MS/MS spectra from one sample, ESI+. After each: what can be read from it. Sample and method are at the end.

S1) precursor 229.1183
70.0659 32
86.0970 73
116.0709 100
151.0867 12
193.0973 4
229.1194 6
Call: Ion C10H17N2O4+, likely [M+H]+ of C10H16N2O4; structure open. Elutes at 355 s.
Possible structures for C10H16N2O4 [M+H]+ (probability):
  Pyroglutamylvaline, CC(C)C(NC(=O)C1CCC(=O)N1)C(=O)O: 23%
  Hydroxyprolyl-Proline, O=C(O)C1CCCN1C(=O)C1CC(O)CN1: 3%
  CC(C)C(N)C(=O)N1C(=O)CCC1C(=O)O: 3%
  something else: 71%
Peak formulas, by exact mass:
  70.0659 C4H8N+
  86.0970 C5H12N+
  116.0709 C5H10NO2+
  151.0867 C8H11N2O+
  193.0973 C10H13N2O2+
  229.1194 C10H17N2O4+ precursor

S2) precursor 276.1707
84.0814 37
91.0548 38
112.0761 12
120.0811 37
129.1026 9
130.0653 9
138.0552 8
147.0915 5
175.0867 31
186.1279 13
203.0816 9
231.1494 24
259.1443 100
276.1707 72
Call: Ion C15H22N3O2+, likely [M+H]+ of C15H21N3O2; structure open. Class: Carboxylic acids and derivatives. Elutes at 313 s.
Possible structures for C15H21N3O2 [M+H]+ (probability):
  3-(4-aminobutyl)-6-benzylpiperazine-2,5-dione, NCCCCC1NC(=O)C(Cc2ccccc2)NC1=O: 17%
  CC(C)(N)CC1NC(=O)C(Cc2ccccc2)NC1=O (in silico): 5%
  something else: 78%
Peak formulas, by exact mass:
  84.0814 C5H10N+
  91.0548 C7H7+
  112.0761 C6H10NO+
  120.0811 C8H10N+
  129.1026 C6H13N2O+
  130.0653 C9H8N+
  138.0552 C7H8NO2+
  147.0915 C9H11N2+
  175.0867 C10H11N2O+
  186.1279 C13H16N+
  203.0816 C11H11N2O2+
  231.1494 C14H19N2O+
  259.1443 C15H19N2O2+
  276.1707 C15H22N3O2+ precursor

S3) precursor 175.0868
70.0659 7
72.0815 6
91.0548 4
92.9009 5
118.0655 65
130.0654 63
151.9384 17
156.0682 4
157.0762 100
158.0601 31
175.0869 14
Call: Ion formula C10H11N2O+; adduct and structure open. Elutes at 322 s.
Peak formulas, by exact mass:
  70.0659 C4H8N+
  91.0548 C7H7+
  118.0655 C8H8N+
  130.0654 C9H8N+
  157.0762 C10H9N2+
  158.0601 C10H8NO+
  175.0869 C10H11N2O+ precursor

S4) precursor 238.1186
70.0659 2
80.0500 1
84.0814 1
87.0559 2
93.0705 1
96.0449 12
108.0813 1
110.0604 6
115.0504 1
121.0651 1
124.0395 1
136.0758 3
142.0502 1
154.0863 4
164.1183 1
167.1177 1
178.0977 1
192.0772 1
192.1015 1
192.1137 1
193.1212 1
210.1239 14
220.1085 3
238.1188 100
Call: Ion formula probably C11H16N3O3+. Elutes at 314 s.
Peak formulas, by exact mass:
  70.0659 C4H8N+
  80.0500 C5H6N+
  84.0814 C5H10N+
  87.0559 C3H7N2O+
  93.0705 C7H9+
  96.0449 C5H6NO+
  108.0813 C7H10N+
  110.0604 C6H8NO+
  115.0504 C4H7N2O2+
  121.0651 C8H9O+
  124.0395 C6H6NO2+
  136.0758 C8H10NO+
  142.0502 C6H8NO3+
  154.0863 C8H12NO2+
  164.1183 C9H14N3+
  167.1177 C9H15N2O+
  178.0977 C9H12N3O+
  192.0772 C9H10N3O2+
  192.1137 C10H14N3O+
  210.1239 C10H16N3O2+
  220.1085 C11H14N3O2+
  238.1188 C11H16N3O3+ precursor

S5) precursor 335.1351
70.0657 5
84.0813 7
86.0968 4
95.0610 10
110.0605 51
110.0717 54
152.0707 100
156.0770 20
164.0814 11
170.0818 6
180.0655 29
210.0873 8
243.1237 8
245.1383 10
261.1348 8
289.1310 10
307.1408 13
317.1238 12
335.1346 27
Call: Ion formula C15H19N4O5+; adduct and structure open. Class: Carboxylic acids and derivatives. Elutes at 349 s.
Peak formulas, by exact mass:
  70.0657 C4H8N+
  84.0813 C5H10N+
  86.0968 C5H12N+
  95.0610 C5H7N2+
  110.0605 C6H8NO+
  110.0717 C5H8N3+
  152.0707 C8H10NO2+
  156.0770 C6H10N3O2+
  164.0814 C8H10N3O+
  170.0818 C8H12NO3+
  180.0655 C9H10NO3+
  210.0873 C9H12N3O3+
  261.1348 C13H17N4O2+
  289.1310 C14H17N4O3+
  307.1408 C14H19N4O4+
  317.1238 C15H17N4O4+
  335.1346 C15H19N4O5+ precursor

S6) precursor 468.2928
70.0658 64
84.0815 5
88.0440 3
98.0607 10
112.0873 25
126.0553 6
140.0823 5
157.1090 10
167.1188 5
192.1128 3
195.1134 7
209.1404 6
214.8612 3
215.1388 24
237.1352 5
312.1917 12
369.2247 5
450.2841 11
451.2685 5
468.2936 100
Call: Ion C21H38N7O5+, likely [M+H]+ of C21H37N7O5; structure open. Class: Polypeptides. Elutes at 305 s.
Possible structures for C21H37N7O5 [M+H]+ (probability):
  CC(C)C(NC(=O)C1CCCN1C(=O)C1CCCN1C(=O)C(N)CCCNC(=N)N)C(=O)O (in silico): 21%
  something else: 79%
Peak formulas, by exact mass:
  70.0658 C4H8N+
  84.0815 C5H10N+
  98.0607 C5H8NO+
  112.0873 C5H10N3+
  126.0553 C6H8NO2+
  140.0823 C6H10N3O+
  157.1090 C6H13N4O+
  167.1188 C9H15N2O+
  192.1128 C10H14N3O+
  195.1134 C10H15N2O2+
  209.1404 C10H17N4O+
  215.1388 C10H19N2O3+
  237.1352 C11H17N4O2+
  312.1917 C15H26N3O4+
  369.2247 C16H29N6O4+
  450.2841 C21H36N7O4+
  451.2685 C21H35N6O5+
  468.2936 C21H38N7O5+ precursor

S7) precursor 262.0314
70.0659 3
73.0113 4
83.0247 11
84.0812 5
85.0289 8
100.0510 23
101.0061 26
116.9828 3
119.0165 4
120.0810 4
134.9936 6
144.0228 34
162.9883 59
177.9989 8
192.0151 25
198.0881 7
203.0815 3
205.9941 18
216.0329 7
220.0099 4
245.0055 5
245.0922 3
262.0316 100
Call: Ion formula probably C8H12N3O3S2+. Elutes at 335 s.
Peak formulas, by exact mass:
  70.0659 C4H8N+
  73.0113 C3H5S+
  83.0247 C3H3N2O+
  84.0812 C5H10N+
  85.0289 C4H5O2+
  100.0510 C3H6N3O+
  101.0061 C4H5OS+
  116.9828 C4H5S2+
  119.0165 C4H7O2S+
  120.0810 C8H10N+
  134.9936 C4H7OS2+
  144.0228 C4H6N3OS+
  162.9883 C5H7O2S2+
  177.9989 C5H8NO2S2+
  192.0151 C6H10NO2S2+
  198.0881 C8H12N3O3+
  205.9941 C6H8NO3S2+
  220.0099 C7H10NO3S2+
  245.0055 C8H9N2O3S2+
  262.0316 C8H12N3O3S2+ precursor

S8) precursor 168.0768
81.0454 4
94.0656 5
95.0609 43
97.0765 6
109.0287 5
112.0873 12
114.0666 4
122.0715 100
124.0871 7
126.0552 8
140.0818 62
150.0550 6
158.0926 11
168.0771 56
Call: Ion C7H10N3O2+, likely [M+H]+ of C7H9N3O2; structure open. Elutes at 337 s.
Possible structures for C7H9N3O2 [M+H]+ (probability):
  Spinacine, O=C(O)C1Cc2[nH]cnc2CN1: 17%
  something else: 83%
Peak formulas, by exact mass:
  81.0454 C4H5N2+
  94.0656 C6H8N+
  95.0609 C5H7N2+
  97.0765 C5H9N2+
  109.0287 C6H5O2+
  112.0873 C5H10N3+
  114.0666 C4H8N3O+
  122.0715 C6H8N3+
  124.0871 C6H10N3+
  126.0552 C6H8NO2+
  140.0818 C6H10N3O+
  168.0771 C7H10N3O2+ precursor

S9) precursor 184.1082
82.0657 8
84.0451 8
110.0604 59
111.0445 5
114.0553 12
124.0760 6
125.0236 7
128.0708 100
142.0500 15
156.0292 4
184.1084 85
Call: Ion formula C8H14N3O2+; adduct and structure open. Elutes at 330 s.
Peak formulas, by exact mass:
  82.0657 C5H8N+
  84.0451 C4H6NO+
  110.0604 C6H8NO+
  111.0445 C6H7O2+
  114.0553 C5H8NO2+
  124.0760 C7H10NO+
  128.0708 C6H10NO2+
  184.1084 C8H14N3O2+ precursor

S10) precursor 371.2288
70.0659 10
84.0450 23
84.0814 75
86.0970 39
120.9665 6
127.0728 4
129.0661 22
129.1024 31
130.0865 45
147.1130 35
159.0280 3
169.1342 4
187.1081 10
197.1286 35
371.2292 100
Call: Level 3: related to the [M+H]+ ion of PyroGlu-Pro-Lys, NCCCCC(NC(=O)C1CCCN1C(=O)C1CCC(=O)N1)C(=O)O, with +CH4 (+16.0313 Da). 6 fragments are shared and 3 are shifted. That gives C17H30N4O5 ([M+H]+). The formula is firmer than the structure. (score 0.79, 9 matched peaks). Elutes at 332 s.
Peak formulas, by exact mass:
  70.0659 C4H8N+
  84.0450 C4H6NO+
  84.0814 C5H10N+
  86.0970 C5H12N+
  129.1024 C6H13N2O+
  130.0865 C6H12NO2+
  147.1130 C6H15N2O2+
  197.1286 C10H17N2O2+
  371.2292 C17H31N4O5+ precursor

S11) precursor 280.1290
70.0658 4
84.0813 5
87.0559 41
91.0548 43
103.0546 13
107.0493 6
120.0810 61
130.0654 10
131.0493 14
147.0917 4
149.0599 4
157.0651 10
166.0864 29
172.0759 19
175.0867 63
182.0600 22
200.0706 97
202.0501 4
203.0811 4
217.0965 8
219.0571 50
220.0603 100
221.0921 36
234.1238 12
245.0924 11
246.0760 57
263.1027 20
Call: asparaginyl-phenylalanine, NC(=O)CC(N)C(=O)NC(Cc1ccccc1)C(=O)O or a close isomer (C13H17N3O4, [M+H]+). Class: Carboxylic acids and derivatives. Elutes at 332 s.
Possible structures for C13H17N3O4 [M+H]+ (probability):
  asparaginyl-phenylalanine, NC(=O)CC(N)C(=O)NC(Cc1ccccc1)C(=O)O: 92%
  something else: 8%
Peak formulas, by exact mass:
  70.0658 C4H8N+
  84.0813 C5H10N+
  87.0559 C3H7N2O+
  91.0548 C7H7+
  103.0546 C8H7+
  107.0493 C7H7O+
  120.0810 C8H10N+
  130.0654 C9H8N+
  131.0493 C9H7O+
  147.0917 C9H11N2+
  149.0599 C9H9O2+
  157.0651 C11H9O+
  166.0864 C9H12NO2+
  172.0759 C11H10NO+
  175.0867 C10H11N2O+
  182.0600 C12H8NO+
  200.0706 C12H10NO2+
  202.0501 C11H8NO3+
  203.0811 C11H11N2O2+
  220.0603 C11H10NO4+
  221.0921 C11H13N2O3+
  234.1238 C12H16N3O2+
  245.0924 C13H13N2O3+
  263.1027 C13H15N2O4+

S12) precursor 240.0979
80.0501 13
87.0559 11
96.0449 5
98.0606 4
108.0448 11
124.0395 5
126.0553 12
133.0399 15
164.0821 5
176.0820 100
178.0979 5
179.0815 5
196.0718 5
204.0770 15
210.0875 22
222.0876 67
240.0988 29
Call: Ion formula probably C10H14N3O4+. Elutes at 338 s.
Peak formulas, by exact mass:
  80.0501 C5H6N+
  87.0559 C3H7N2O+
  96.0449 C5H6NO+
  98.0606 C5H8NO+
  108.0448 C6H6NO+
  124.0395 C6H6NO2+
  126.0553 C6H8NO2+
  133.0399 C7H5N2O+
  164.0821 C8H10N3O+
  176.0820 C9H10N3O+
  178.0979 C9H12N3O+
  179.0815 C9H11N2O2+
  196.0718 C8H10N3O3+
  204.0770 C10H10N3O2+
  210.0875 C9H12N3O3+
  222.0876 C10H12N3O3+
  240.0988 C10H14N3O4+ precursor

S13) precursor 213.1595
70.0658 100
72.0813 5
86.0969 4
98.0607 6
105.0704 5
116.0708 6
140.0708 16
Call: Ion formula C11H21N2O2+; adduct and structure open. Class: Carboxylic acids and derivatives. Elutes at 338 s.
Peak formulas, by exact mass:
  70.0658 C4H8N+
  72.0813 C4H10N+
  86.0969 C5H12N+
  98.0607 C5H8NO+
  105.0704 C8H9+
  116.0708 C5H10NO2+
  140.0708 C7H10NO2+

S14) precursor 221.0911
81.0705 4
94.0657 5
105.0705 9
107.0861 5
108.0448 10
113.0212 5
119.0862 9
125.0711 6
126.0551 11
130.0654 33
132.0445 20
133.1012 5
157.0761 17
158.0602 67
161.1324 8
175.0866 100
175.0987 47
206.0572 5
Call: Ion C11H13N2O3+, likely [M+H]+ of C11H12N2O3; structure open. Elutes at 303 s.
Possible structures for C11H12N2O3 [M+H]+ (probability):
  Oxindolylalanine, NC(CC1C(=O)Nc2ccccc21)C(=O)O: 49%
  O=C(O)C1CC2c3ccccc3NOC2N1: 4%
  2-(3-amino-2-oxo-3,4-dihydro-1H-quinolin-4-yl)acetic acid, NC1C(=O)Nc2ccccc2C1CC(=O)O: 4%
  O=C(O)C1CC2(O)c3ccccc3NC2N1: 3%
  something else: 40%
Peak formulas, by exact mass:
  81.0705 C6H9+
  94.0657 C6H8N+
  105.0705 C8H9+
  107.0861 C8H11+
  108.0448 C6H6NO+
  119.0862 C9H11+
  125.0711 C6H9N2O+
  126.0551 C6H8NO2+
  130.0654 C9H8N+
  132.0445 C8H6NO+
  133.1012 C10H13+
  157.0761 C10H9N2+
  158.0602 C10H8NO+
  175.0866 C10H11N2O+

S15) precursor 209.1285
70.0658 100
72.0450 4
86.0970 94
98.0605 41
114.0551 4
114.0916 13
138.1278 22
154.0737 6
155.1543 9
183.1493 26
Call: Ion formula C11H17N2O2+; adduct and structure open. Class: Carboxylic acids and derivatives. Elutes at 307 s.
Peak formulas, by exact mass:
  70.0658 C4H8N+
  72.0450 C3H6NO+
  86.0970 C5H12N+
  98.0605 C5H8NO+
  114.0551 C5H8NO2+
  114.0916 C6H12NO+
  138.1278 C9H16N+

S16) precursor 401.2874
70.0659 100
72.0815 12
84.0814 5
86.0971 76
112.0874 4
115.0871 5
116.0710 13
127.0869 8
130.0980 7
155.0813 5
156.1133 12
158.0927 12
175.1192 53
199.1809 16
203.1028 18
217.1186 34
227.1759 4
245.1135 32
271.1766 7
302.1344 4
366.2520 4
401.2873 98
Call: isoleucylleucylarginine, CCC(C)C(N)C(=O)NC(CC(C)C)C(=O)NC(CCCN=C(N)N)C(=O)O or a close isomer (C18H36N6O4, [M+H]+). Class: Polypeptides. Elutes at 312 s.
Possible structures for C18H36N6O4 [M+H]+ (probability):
  leucylleucylarginine, CC(C)CC(N)C(=O)NC(CC(C)C)C(=O)NC(CCCN=C(N)N)C(=O)O: 30%
  isoleucylleucylarginine, CCC(C)C(N)C(=O)NC(CC(C)C)C(=O)NC(CCCN=C(N)N)C(=O)O: 4%
  leucylisoleucylarginine, CCC(C)C(NC(=O)C(N)CC(C)C)C(=O)NC(CCCN=C(N)N)C(=O)O: 3%
  something else: 63%
Peak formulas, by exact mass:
  70.0659 C4H8N+
  72.0815 C4H10N+
  84.0814 C5H10N+
  86.0971 C5H12N+
  112.0874 C5H10N3+
  115.0871 C5H11N2O+
  116.0710 C5H10NO2+
  127.0869 C6H11N2O+
  130.0980 C5H12N3O+
  155.0813 C7H11N2O2+
  156.1133 C7H14N3O+
  158.0927 C6H12N3O2+
  175.1192 C6H15N4O2+
  199.1809 C11H23N2O+
  203.1028 C8H15N2O4+
  217.1186 C9H17N2O4+
  227.1759 C12H23N2O2+
  271.1766 C12H23N4O3+
  366.2520 C18H32N5O3+
  401.2873 C18H37N6O4+ precursor

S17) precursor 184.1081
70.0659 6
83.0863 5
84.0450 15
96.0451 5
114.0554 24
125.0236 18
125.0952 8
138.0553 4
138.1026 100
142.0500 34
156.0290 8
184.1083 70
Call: Ion C8H14N3O2+, likely [M+H]+ of C8H13N3O2; structure open. Elutes at 305 s.
Peak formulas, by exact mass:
  70.0659 C4H8N+
  83.0863 C6H11+
  84.0450 C4H6NO+
  96.0451 C5H6NO+
  114.0554 C5H8NO2+
  138.0553 C7H8NO2+
  138.1026 C7H12N3+
  184.1083 C8H14N3O2+ precursor

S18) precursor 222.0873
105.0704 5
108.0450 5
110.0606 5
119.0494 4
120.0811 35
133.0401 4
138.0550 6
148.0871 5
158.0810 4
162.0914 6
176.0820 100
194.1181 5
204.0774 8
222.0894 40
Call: Ion formula C10H12N3O3+; adduct and structure open. Elutes at 339 s.
Peak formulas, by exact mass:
  105.0704 C8H9+
  108.0450 C6H6NO+
  110.0606 C6H8NO+
  119.0494 C8H7O+
  120.0811 C8H10N+
  133.0401 C7H5N2O+
  138.0550 C7H8NO2+
  148.0871 C8H10N3+
  176.0820 C9H10N3O+
  204.0774 C10H10N3O2+
  222.0894 C10H12N3O3+ precursor

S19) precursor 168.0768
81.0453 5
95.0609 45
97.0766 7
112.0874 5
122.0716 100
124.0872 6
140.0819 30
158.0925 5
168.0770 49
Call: Ion C7H10N3O2+, likely [M+H]+ of C7H9N3O2; structure open. Elutes at 312 s.
Possible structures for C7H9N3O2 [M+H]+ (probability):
  Spinacine, O=C(O)C1Cc2[nH]cnc2CN1: 17%
  something else: 83%
Peak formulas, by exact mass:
  81.0453 C4H5N2+
  95.0609 C5H7N2+
  97.0766 C5H9N2+
  112.0874 C5H10N3+
  122.0716 C6H8N3+
  124.0872 C6H10N3+
  140.0819 C6H10N3O+
  168.0770 C7H10N3O2+ precursor

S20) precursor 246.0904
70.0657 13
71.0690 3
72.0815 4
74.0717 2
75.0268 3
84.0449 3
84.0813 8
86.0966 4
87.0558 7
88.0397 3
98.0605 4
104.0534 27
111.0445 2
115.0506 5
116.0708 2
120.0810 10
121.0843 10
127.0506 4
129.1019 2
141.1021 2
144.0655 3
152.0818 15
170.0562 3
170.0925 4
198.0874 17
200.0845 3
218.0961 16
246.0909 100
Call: Ion C9H16N3O3S+, likely [M+H]+ of C9H15N3O3S; structure open. Class: Carboxylic acids and derivatives. Elutes at 310 s.
Peak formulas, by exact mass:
  70.0657 C4H8N+
  72.0815 C4H10N+
  75.0268 C3H7S+
  84.0449 C4H6NO+
  84.0813 C5H10N+
  86.0966 C5H12N+
  87.0558 C3H7N2O+
  88.0397 C3H6NO2+
  98.0605 C5H8NO+
  104.0534 C4H10NS+
  111.0445 C6H7O2+
  115.0506 C4H7N2O2+
  116.0708 C5H10NO2+
  120.0810 C8H10N+
  127.0506 C5H7N2O2+
  129.1019 C6H13N2O+
  141.1021 C7H13N2O+
  144.0655 C6H10NO3+
  152.0818 C7H10N3O+
  170.0562 C6H8N3O3+
  170.0925 C7H12N3O2+
  198.0874 C8H12N3O3+
  218.0961 C8H16N3O2S+
  246.0909 C9H16N3O3S+ precursor

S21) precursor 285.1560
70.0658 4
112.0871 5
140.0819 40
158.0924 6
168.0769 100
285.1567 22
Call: Ion formula probably C12H21N4O4+. Elutes at 302 s.
Peak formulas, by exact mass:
  70.0658 C4H8N+
  112.0871 C5H10N3+
  140.0819 C6H10N3O+
  158.0924 C6H12N3O2+
  168.0769 C7H10N3O2+
  285.1567 C12H21N4O4+ precursor

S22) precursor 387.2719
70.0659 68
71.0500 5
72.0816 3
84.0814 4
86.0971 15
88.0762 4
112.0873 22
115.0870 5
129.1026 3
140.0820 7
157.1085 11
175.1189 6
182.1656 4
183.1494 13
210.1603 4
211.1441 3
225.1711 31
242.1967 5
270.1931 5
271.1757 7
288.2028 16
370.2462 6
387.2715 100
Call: Ion C17H35N6O4+, likely [M+H]+ of C17H34N6O4; structure open. Elutes at 316 s.
Peak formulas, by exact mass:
  70.0659 C4H8N+
  71.0500 C4H7O+
  72.0816 C4H10N+
  84.0814 C5H10N+
  86.0971 C5H12N+
  88.0762 C4H10NO+
  112.0873 C5H10N3+
  115.0870 C5H11N2O+
  129.1026 C6H13N2O+
  140.0820 C6H10N3O+
  157.1085 C6H13N4O+
  175.1189 C6H15N4O2+
  182.1656 C10H20N3+
  183.1494 C10H19N2O+
  210.1603 C11H20N3O+
  211.1441 C11H19N2O2+
  225.1711 C11H21N4O+
  270.1931 C12H24N5O2+
  288.2028 C12H26N5O3+
  370.2462 C17H32N5O4+
  387.2715 C17H35N6O4+ precursor

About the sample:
Instrument: Q Exactive
Extract: PBS
Medium: SY
Run type: medium control
Project: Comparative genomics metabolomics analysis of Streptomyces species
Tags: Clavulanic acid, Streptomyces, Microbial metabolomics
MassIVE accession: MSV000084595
